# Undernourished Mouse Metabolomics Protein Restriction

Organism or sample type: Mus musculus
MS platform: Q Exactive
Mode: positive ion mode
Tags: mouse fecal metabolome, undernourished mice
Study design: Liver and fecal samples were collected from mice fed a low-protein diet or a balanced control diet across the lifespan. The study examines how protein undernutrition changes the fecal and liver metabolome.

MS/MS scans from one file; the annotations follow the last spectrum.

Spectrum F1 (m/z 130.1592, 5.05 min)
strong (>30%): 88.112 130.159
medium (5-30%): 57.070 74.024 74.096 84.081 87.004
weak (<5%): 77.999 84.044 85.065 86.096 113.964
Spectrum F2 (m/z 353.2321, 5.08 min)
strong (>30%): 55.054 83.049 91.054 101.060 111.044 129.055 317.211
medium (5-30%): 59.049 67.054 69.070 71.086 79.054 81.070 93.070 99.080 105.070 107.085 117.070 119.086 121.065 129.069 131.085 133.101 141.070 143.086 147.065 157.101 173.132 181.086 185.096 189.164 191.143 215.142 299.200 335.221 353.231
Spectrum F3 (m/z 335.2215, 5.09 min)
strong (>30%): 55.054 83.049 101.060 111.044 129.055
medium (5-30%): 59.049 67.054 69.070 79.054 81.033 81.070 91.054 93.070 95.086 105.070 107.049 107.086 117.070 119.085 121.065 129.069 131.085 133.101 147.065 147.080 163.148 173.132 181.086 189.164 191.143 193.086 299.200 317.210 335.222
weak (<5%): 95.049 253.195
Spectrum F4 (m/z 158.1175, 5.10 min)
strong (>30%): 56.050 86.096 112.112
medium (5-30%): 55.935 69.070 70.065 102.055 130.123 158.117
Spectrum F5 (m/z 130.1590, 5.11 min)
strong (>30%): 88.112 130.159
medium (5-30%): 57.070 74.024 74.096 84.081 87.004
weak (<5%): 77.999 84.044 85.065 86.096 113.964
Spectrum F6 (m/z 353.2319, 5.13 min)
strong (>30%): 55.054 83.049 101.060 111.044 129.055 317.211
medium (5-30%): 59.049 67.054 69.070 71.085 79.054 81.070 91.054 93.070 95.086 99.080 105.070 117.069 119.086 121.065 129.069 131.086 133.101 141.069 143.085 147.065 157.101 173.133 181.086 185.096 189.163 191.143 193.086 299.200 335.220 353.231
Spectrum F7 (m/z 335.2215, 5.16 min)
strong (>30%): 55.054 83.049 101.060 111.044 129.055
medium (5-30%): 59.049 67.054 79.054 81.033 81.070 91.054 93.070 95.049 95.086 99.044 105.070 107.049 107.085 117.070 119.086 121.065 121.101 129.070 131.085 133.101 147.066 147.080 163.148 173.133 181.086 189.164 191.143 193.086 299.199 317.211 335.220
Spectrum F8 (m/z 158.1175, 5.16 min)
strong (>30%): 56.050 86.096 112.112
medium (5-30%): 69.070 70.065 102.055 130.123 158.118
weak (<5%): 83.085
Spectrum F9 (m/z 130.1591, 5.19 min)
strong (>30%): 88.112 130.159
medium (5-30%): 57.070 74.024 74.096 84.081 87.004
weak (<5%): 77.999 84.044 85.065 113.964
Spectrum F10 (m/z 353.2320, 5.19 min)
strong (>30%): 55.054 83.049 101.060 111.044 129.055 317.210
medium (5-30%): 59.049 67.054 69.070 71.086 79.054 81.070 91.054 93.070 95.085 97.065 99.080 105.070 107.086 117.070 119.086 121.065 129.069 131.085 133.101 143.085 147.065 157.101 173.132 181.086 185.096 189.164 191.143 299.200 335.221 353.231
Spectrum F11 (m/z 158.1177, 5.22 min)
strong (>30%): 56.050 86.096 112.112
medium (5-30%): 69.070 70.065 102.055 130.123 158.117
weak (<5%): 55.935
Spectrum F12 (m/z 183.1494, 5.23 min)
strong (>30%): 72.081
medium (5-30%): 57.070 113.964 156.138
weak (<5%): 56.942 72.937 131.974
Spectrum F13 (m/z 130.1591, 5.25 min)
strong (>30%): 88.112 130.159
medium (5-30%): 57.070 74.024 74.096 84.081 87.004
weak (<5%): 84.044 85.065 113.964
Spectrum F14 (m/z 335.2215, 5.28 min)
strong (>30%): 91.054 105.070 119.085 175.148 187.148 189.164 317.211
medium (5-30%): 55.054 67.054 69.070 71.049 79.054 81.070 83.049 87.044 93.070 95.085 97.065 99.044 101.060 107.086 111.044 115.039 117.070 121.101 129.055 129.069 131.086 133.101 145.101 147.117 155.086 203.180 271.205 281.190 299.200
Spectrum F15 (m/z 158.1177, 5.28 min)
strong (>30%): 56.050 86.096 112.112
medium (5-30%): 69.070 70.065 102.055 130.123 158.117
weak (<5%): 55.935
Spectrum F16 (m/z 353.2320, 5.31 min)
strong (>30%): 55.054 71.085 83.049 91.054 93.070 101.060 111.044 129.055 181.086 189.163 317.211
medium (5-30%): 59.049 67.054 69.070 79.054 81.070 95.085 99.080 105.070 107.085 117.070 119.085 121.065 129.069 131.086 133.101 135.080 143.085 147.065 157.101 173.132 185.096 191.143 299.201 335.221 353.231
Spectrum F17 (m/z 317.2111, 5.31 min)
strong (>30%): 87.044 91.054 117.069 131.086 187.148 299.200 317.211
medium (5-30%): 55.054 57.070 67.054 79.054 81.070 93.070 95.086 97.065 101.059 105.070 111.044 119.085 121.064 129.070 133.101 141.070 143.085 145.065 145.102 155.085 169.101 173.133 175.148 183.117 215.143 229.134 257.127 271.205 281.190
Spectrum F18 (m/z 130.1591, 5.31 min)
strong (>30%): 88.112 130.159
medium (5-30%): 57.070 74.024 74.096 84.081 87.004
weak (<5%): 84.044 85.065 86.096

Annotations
F1 (130.1592): The ion is C8H20N+.
Fragment ions: 130.159: precursor; 88.112: C5H14N+ (C3H6 lost); 86.096: C5H12N+ (C3H8 lost); 74.096: C4H12N+ (C4H8 lost); 57.070: C4H9+ (C4H11N lost)
F2 (353.2321): The ion is C20H33O5+.
Fragment ions: 353.231: precursor; 335.221: C20H31O4+ (H2O lost); 317.211: C20H29O3+ (2 H2O lost); 299.200: C20H27O2+ (3 H2O lost); 191.143: C13H19O+ (C7H14O4 lost); 189.164: C14H21+ (C6H12O5 lost); 185.096: C13H13O+ (C7H20O4 lost); 181.086: C10H13O3+ (C10H20O2 lost); 173.132: C13H17+ (C7H16O5 lost); 157.101: C12H13+ (C8H20O5 lost); 147.065: C6H11O4+; 143.086: C11H11+; 141.070: C11H9+; 133.101: C10H13+; 131.085: C10H11+; 129.069: C10H9+; 129.055: C6H9O3+; 121.065: C8H9O+; 119.086: C9H11+; 117.070: C9H9+; 111.044: C6H7O2+; 107.085: C8H11+; 105.070: C8H9+; 101.060: C5H9O2+; 99.080: C6H11O+; 93.070: C7H9+; 91.054: C7H7+; 83.049: C5H7O+; 81.070: C6H9+; 79.054: C6H7+; 71.086: C5H11+; 69.070: C5H9+; 67.054: C5H7+; 59.049: C3H7O+; 55.054: C4H7+
F3 (335.2215): The ion is C20H31O4+.
Fragment ions: 335.222: precursor; 317.210: C20H29O3+ (H2O lost); 299.200: C20H27O2+ (2 H2O lost); 253.195: C19H25+ (CH6O4 lost); 193.086: C11H13O3+ (C9H18O lost); 191.143: C13H19O+ (C7H12O3 lost); 189.164: C14H21+ (C6H10O4 lost); 181.086: C10H13O3+ (C10H18O lost); 173.132: C13H17+ (C7H14O4 lost); 163.148: C12H19+ (C8H12O4 lost); 147.080: C10H11O+ (C10H20O3 lost); 147.065: C6H11O4+ (C14H20 lost); 133.101: C10H13+; 131.085: C10H11+; 129.069: C10H9+; 129.055: C6H9O3+; 121.065: C8H9O+; 119.085: C9H11+; 117.070: C9H9+; 111.044: C6H7O2+; 107.086: C8H11+; 107.049: C7H7O+; 105.070: C8H9+; 101.060: C5H9O2+; 95.086: C7H11+; 95.049: C6H7O+; 93.070: C7H9+; 91.054: C7H7+; 83.049: C5H7O+; 81.070: C6H9+; 81.033: C5H5O+; 79.054: C6H7+; 69.070: C5H9+; 67.054: C5H7+; 59.049: C3H7O+; 55.054: C4H7+
F4 (158.1175): C8H16NO2+; most likely C8H15NO2 as [M+H]+. No structure assigned.
Possible structures for C8H15NO2 [M+H]+ (probability): 2-(ethenylamino)-4-methylpentanoic acid, C=CNC(CC(C)C)C(=O)O, p=0.13; 2-methyl-4-(2-methylpropyl)-1,3-oxazolidin-5-one, CC(C)CC1NC(C)OC1=O, p=0.04; none of these, p=0.83
Fragment ions: 158.117: precursor; 130.123: C7H16NO+ (CO lost); 112.112: C7H14N+ (CH2O2 lost); 102.055: C4H8NO2+ (C4H8 lost); 86.096: C5H12N+ (C3H4O2 lost); 70.065: C4H8N+ (C4H8O2 lost); 69.070: C5H9+ (C3H7NO2 lost); 56.050: C3H6N+ (C5H10O2 lost)
F5 (130.1590): The ion is C8H20N+. Class: Organonitrogen compounds.
Fragment ions: 130.159: precursor; 88.112: C5H14N+ (C3H6 lost); 86.096: C5H12N+ (C3H8 lost); 74.096: C4H12N+ (C4H8 lost); 57.070: C4H9+ (C4H11N lost)
F6 (353.2319): The ion is C20H33O5+.
Fragment ions: 353.231: precursor; 317.211: C20H29O3+ (2 H2O lost); 299.200: C20H27O2+ (3 H2O lost); 193.086: C11H13O3+ (C9H20O2 lost); 191.143: C13H19O+ (C7H14O4 lost); 189.163: C14H21+ (C6H12O5 lost); 185.096: C13H13O+ (C7H20O4 lost); 181.086: C10H13O3+ (C10H20O2 lost); 173.133: C13H17+ (C7H16O5 lost); 157.101: C12H13+ (C8H20O5 lost); 147.065: C6H11O4+; 143.085: C11H11+; 141.069: C11H9+; 133.101: C10H13+; 131.086: C10H11+; 129.069: C10H9+; 129.055: C6H9O3+; 121.065: C8H9O+; 119.086: C9H11+; 117.069: C9H9+; 111.044: C6H7O2+; 105.070: C8H9+; 101.060: C5H9O2+; 99.080: C6H11O+; 95.086: C7H11+; 93.070: C7H9+; 91.054: C7H7+; 83.049: C5H7O+; 81.070: C6H9+; 79.054: C6H7+; 71.085: C5H11+; 69.070: C5H9+; 67.054: C5H7+; 59.049: C3H7O+; 55.054: C4H7+
F7 (335.2215): The ion is C20H31O4+.
Fragment ions: 335.220: precursor; 317.211: C20H29O3+ (H2O lost); 299.199: C20H27O2+ (2 H2O lost); 193.086: C11H13O3+ (C9H18O lost); 191.143: C13H19O+ (C7H12O3 lost); 189.164: C14H21+ (C6H10O4 lost); 181.086: C10H13O3+ (C10H18O lost); 173.133: C13H17+ (C7H14O4 lost); 163.148: C12H19+ (C8H12O4 lost); 147.080: C10H11O+ (C10H20O3 lost); 147.066: C6H11O4+ (C14H20 lost); 133.101: C10H13+; 131.085: C10H11+; 129.070: C10H9+; 129.055: C6H9O3+; 121.101: C9H13+; 121.065: C8H9O+; 119.086: C9H11+; 117.070: C9H9+; 111.044: C6H7O2+; 107.085: C8H11+; 107.049: C7H7O+; 105.070: C8H9+; 101.060: C5H9O2+; 99.044: C5H7O2+; 95.086: C7H11+; 95.049: C6H7O+; 93.070: C7H9+; 91.054: C7H7+; 83.049: C5H7O+; 81.070: C6H9+; 81.033: C5H5O+; 79.054: C6H7+; 67.054: C5H7+; 59.049: C3H7O+; 55.054: C4H7+
F8 (158.1175): C8H16NO2+; most likely C8H15NO2 as [M+H]+. No structure assigned.
Possible structures for C8H15NO2 [M+H]+ (probability): 2-(ethenylamino)-4-methylpentanoic acid, C=CNC(CC(C)C)C(=O)O, p=0.13; 2-methyl-4-(2-methylpropyl)-1,3-oxazolidin-5-one, CC(C)CC1NC(C)OC1=O, p=0.04; none of these, p=0.83
Fragment ions: 158.118: precursor; 130.123: C7H16NO+ (CO lost); 112.112: C7H14N+ (CH2O2 lost); 102.055: C4H8NO2+ (C4H8 lost); 86.096: C5H12N+ (C3H4O2 lost); 83.085: C6H11+ (C2H5NO2 lost); 70.065: C4H8N+ (C4H8O2 lost); 69.070: C5H9+ (C3H7NO2 lost); 56.050: C3H6N+ (C5H10O2 lost)
F9 (130.1591): The ion is C8H20N+.
Fragment ions: 130.159: precursor; 88.112: C5H14N+ (C3H6 lost); 74.096: C4H12N+ (C4H8 lost); 57.070: C4H9+ (C4H11N lost)
F10 (353.2320): The ion is C20H33O5+.
Fragment ions: 353.231: precursor; 335.221: C20H31O4+ (H2O lost); 317.210: C20H29O3+ (2 H2O lost); 299.200: C20H27O2+ (3 H2O lost); 191.143: C13H19O+ (C7H14O4 lost); 189.164: C14H21+ (C6H12O5 lost); 185.096: C13H13O+ (C7H20O4 lost); 181.086: C10H13O3+ (C10H20O2 lost); 173.132: C13H17+ (C7H16O5 lost); 157.101: C12H13+ (C8H20O5 lost); 147.065: C6H11O4+; 143.085: C11H11+; 133.101: C10H13+; 131.085: C10H11+; 129.069: C10H9+; 129.055: C6H9O3+; 121.065: C8H9O+; 119.086: C9H11+; 117.070: C9H9+; 111.044: C6H7O2+; 107.086: C8H11+; 105.070: C8H9+; 101.060: C5H9O2+; 99.080: C6H11O+; 97.065: C6H9O+; 95.085: C7H11+; 93.070: C7H9+; 91.054: C7H7+; 83.049: C5H7O+; 81.070: C6H9+; 79.054: C6H7+; 71.086: C5H11+; 69.070: C5H9+; 67.054: C5H7+; 59.049: C3H7O+; 55.054: C4H7+
F11 (158.1177): C8H16NO2+; most likely C8H15NO2 as [M+H]+. No structure assigned.
Possible structures for C8H15NO2 [M+H]+ (probability): 2-(ethenylamino)-4-methylpentanoic acid, C=CNC(CC(C)C)C(=O)O, p=0.13; 2-methyl-4-(2-methylpropyl)-1,3-oxazolidin-5-one, CC(C)CC1NC(C)OC1=O, p=0.04; none of these, p=0.83
Fragment ions: 158.117: precursor; 130.123: C7H16NO+ (CO lost); 112.112: C7H14N+ (CH2O2 lost); 102.055: C4H8NO2+ (C4H8 lost); 86.096: C5H12N+ (C3H4O2 lost); 70.065: C4H8N+ (C4H8O2 lost); 69.070: C5H9+ (C3H7NO2 lost); 56.050: C3H6N+ (C5H10O2 lost)
F12 (183.1494): C10H19N2O+; most likely C10H18N2O as [M+H]+. No structure assigned.
Fragment ions: 156.138: C9H18NO+ (HCN lost); 72.081: C4H10N+ (C6H9NO lost); 57.070: C4H9+ (C6H10N2O lost)
F13 (130.1591): The ion is C8H20N+. Class: Organonitrogen compounds.
Fragment ions: 130.159: precursor; 88.112: C5H14N+ (C3H6 lost); 74.096: C4H12N+ (C4H8 lost); 57.070: C4H9+ (C4H11N lost)
F14 (335.2215): The ion is C20H31O4+.
Fragment ions: 317.211: C20H29O3+ (H2O lost); 299.200: C20H27O2+ (2 H2O lost); 281.190: C20H25O+ (3 H2O lost); 271.205: C19H27O+ (CH2O2 + H2O lost); 203.180: C15H23+ (C5H8O4 lost); 189.164: C14H21+ (C6H10O4 lost); 187.148: C14H19+ (C6H12O4 lost); 175.148: C13H19+ (C7H12O4 lost); 155.086: C12H11+ (C8H20O4 lost); 147.117: C11H15+ (C9H16O4 lost); 145.101: C11H13+ (C9H18O4 lost); 133.101: C10H13+; 131.086: C10H11+; 129.069: C10H9+; 129.055: C6H9O3+; 121.101: C9H13+; 119.085: C9H11+; 117.070: C9H9+; 115.039: C5H7O3+; 111.044: C6H7O2+; 107.086: C8H11+; 105.070: C8H9+; 101.060: C5H9O2+; 99.044: C5H7O2+; 97.065: C6H9O+; 95.085: C7H11+; 93.070: C7H9+; 91.054: C7H7+; 87.044: C4H7O2+; 83.049: C5H7O+; 81.070: C6H9+; 79.054: C6H7+; 71.049: C4H7O+; 69.070: C5H9+; 67.054: C5H7+; 55.054: C4H7+
F15 (158.1177): C8H16NO2+; most likely C8H15NO2 as [M+H]+. No structure assigned.
Possible structures for C8H15NO2 [M+H]+ (probability): 2-(ethenylamino)-4-methylpentanoic acid, C=CNC(CC(C)C)C(=O)O, p=0.13; 2-methyl-4-(2-methylpropyl)-1,3-oxazolidin-5-one, CC(C)CC1NC(C)OC1=O, p=0.04; none of these, p=0.83
Fragment ions: 158.117: precursor; 130.123: C7H16NO+ (CO lost); 112.112: C7H14N+ (CH2O2 lost); 102.055: C4H8NO2+ (C4H8 lost); 86.096: C5H12N+ (C3H4O2 lost); 70.065: C4H8N+ (C4H8O2 lost); 69.070: C5H9+ (C3H7NO2 lost); 56.050: C3H6N+ (C5H10O2 lost)
F16 (353.2320): The ion is C20H33O5+.
Fragment ions: 353.231: precursor; 335.221: C20H31O4+ (H2O lost); 317.211: C20H29O3+ (2 H2O lost); 299.201: C20H27O2+ (3 H2O lost); 191.143: C13H19O+ (C7H14O4 lost); 189.163: C14H21+ (C6H12O5 lost); 185.096: C13H13O+ (C7H20O4 lost); 181.086: C10H13O3+ (C10H20O2 lost); 173.132: C13H17+ (C7H16O5 lost); 157.101: C12H13+ (C8H20O5 lost); 147.065: C6H11O4+; 143.085: C11H11+; 135.080: C9H11O+; 133.101: C10H13+; 131.086: C10H11+; 129.069: C10H9+; 129.055: C6H9O3+; 121.065: C8H9O+; 119.085: C9H11+; 117.070: C9H9+; 111.044: C6H7O2+; 107.085: C8H11+; 105.070: C8H9+; 101.060: C5H9O2+; 99.080: C6H11O+; 95.085: C7H11+; 93.070: C7H9+; 91.054: C7H7+; 83.049: C5H7O+; 81.070: C6H9+; 79.054: C6H7+; 71.085: C5H11+; 69.070: C5H9+; 67.054: C5H7+; 59.049: C3H7O+; 55.054: C4H7+
F17 (317.2111): The ion is C20H29O3+.
Fragment ions: 317.211: precursor; 299.200: C20H27O2+ (H2O lost); 281.190: C20H25O+ (2 H2O lost); 271.205: C19H27O+ (CH2O2 lost); 215.143: C15H19O+ (C5H10O2 lost); 187.148: C14H19+ (C6H10O3 lost); 183.117: C14H15+ (C6H14O3 lost); 175.148: C13H19+ (C7H10O3 lost); 173.133: C13H17+ (C7H12O3 lost); 169.101: C13H13+ (C7H16O3 lost); 155.085: C12H11+ (C8H18O3 lost); 145.102: C11H13+ (C9H16O3 lost); 145.065: C10H9O+ (C10H20O2 lost); 143.085: C11H11+ (C9H18O3 lost); 141.070: C11H9+ (C9H20O3 lost); 133.101: C10H13+ (C10H16O3 lost); 131.086: C10H11+ (C10H18O3 lost); 129.070: C10H9+ (C10H20O3 lost); 121.064: C8H9O+ (C12H20O2 lost); 119.085: C9H11+ (C11H18O3 lost); 117.069: C9H9+; 111.044: C6H7O2+; 105.070: C8H9+; 101.059: C5H9O2+; 97.065: C6H9O+; 95.086: C7H11+; 93.070: C7H9+; 91.054: C7H7+; 87.044: C4H7O2+; 81.070: C6H9+; 79.054: C6H7+; 67.054: C5H7+; 57.070: C4H9+; 55.054: C4H7+
F18 (130.1591): The ion is C8H20N+. Class: Organonitrogen compounds.
Fragment ions: 130.159: precursor; 88.112: C5H14N+ (C3H6 lost); 86.096: C5H12N+ (C3H8 lost); 74.096: C4H12N+ (C4H8 lost); 57.070: C4H9+ (C4H11N lost)
